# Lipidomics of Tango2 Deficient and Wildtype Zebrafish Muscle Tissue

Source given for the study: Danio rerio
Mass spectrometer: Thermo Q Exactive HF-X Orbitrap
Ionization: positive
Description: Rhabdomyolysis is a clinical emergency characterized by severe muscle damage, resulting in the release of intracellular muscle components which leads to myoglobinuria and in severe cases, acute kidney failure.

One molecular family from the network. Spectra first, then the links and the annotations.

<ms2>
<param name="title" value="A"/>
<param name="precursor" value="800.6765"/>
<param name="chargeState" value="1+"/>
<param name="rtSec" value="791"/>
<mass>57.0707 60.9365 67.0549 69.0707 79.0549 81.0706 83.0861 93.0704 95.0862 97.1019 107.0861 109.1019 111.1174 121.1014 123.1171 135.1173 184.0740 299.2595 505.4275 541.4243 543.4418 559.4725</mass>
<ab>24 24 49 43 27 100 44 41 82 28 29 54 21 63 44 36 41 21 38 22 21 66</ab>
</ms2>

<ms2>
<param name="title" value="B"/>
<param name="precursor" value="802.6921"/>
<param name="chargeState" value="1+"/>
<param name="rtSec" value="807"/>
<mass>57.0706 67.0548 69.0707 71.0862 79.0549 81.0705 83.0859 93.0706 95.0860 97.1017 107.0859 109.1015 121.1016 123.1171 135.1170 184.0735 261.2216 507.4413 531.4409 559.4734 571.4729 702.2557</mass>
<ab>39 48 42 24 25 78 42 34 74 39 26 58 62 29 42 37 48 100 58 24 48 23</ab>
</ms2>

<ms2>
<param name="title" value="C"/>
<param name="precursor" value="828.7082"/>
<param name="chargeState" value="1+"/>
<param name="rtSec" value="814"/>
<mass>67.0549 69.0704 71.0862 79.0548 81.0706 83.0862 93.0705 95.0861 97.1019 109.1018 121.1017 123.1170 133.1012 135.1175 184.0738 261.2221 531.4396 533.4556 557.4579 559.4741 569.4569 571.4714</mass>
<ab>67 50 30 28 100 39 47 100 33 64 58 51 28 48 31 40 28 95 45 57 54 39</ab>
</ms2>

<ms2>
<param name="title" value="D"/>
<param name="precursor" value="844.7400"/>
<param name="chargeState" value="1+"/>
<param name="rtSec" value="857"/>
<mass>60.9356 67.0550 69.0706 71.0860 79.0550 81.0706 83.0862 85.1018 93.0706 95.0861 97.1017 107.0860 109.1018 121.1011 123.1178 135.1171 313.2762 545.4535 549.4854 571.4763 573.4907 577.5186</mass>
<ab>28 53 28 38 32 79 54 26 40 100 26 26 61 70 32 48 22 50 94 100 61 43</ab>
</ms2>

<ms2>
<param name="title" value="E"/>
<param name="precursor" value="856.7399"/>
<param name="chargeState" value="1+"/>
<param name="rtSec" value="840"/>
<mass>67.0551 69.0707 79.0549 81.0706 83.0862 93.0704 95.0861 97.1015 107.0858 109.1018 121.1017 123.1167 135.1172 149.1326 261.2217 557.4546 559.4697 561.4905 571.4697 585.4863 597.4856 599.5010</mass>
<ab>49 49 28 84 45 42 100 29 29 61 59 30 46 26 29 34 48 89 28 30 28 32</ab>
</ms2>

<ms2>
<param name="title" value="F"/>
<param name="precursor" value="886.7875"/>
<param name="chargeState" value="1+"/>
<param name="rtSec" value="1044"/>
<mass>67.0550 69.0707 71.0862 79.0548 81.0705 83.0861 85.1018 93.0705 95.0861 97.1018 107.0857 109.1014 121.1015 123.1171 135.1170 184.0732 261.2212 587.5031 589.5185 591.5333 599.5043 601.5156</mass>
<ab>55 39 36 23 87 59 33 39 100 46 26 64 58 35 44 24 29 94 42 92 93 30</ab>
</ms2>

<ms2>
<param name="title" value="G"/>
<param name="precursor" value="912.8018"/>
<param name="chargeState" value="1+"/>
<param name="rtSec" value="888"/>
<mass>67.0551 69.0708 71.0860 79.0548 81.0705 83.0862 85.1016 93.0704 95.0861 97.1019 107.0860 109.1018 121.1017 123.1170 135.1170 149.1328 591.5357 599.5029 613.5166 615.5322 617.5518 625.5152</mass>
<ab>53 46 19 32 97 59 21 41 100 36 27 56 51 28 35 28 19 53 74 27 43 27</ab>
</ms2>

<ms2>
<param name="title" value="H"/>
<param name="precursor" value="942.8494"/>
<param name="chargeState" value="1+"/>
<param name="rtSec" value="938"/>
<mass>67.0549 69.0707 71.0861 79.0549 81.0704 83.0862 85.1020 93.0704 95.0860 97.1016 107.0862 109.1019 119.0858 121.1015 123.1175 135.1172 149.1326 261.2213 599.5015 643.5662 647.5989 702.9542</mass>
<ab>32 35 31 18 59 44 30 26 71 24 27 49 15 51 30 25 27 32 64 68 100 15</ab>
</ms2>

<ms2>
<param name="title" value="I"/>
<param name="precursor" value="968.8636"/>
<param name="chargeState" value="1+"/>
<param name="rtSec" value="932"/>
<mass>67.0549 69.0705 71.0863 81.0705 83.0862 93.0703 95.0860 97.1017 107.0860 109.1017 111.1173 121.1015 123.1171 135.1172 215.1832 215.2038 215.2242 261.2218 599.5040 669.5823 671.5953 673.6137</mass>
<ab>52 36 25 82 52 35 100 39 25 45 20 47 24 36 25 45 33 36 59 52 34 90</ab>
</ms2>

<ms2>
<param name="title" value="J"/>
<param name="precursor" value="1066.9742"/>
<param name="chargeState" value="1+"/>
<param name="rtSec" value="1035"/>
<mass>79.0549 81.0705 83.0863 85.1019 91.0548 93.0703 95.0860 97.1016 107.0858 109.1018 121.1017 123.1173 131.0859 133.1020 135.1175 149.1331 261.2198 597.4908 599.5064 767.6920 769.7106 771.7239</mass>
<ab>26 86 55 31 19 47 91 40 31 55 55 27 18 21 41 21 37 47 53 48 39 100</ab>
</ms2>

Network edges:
G = E +C4H8 (56.0618)
E = B +C4H6 (54.0478)
F = E +C2H6 (30.0475)
E = D +C (11.9999)
J = E +C15H30 (210.2343)
H = E +C6H14 (86.1095)
E = C +C2H4 (28.0317)
I = E +C8H16 (112.1237)
E = A +C4H8 (56.0634)

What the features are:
E: Ion formula probably C54H98NO6+.
G: Likely formula C58H102O6 ([M+NH4]+, ion C58H106NO6+). Likely class: Glycerolipids. Confidence 0.96.
B: triacylglycerol; TG 47:4; C50H88O6; [M+NH4]+. Only the total of carbons and double bonds is known.
F: Level 3: TG 53:4 | C56H100O6 | [M+NH4]+. Sum composition; the individual chains are not resolved.
D: Likely formula C53H94O6 ([M+NH4]+, ion C53H98NO6+). Likely class: Glycerolipids.
J: The ion is C69H128NO6+.
H: Likely formula C60H108O6 ([M+NH4]+, ion C60H112NO6+). Likely class: Glycerolipids. Confidence 0.96.
C: triacylglycerol; TG 49:5; C52H90O6; [M+NH4]+. Sum composition; the individual chains are not resolved.
I: Level 3: TG 59:5 | C62H110O6 | [M+NH4]+. Sum composition; the individual chains are not resolved.
A: Assigned ions: 559.4725 C36H63O4+, 121.1014 C9H13+, 95.0862 C7H11+, 81.0706 C6H9+. Level 3: TG 47:5 | C50H86O6 | [M+NH4]+.
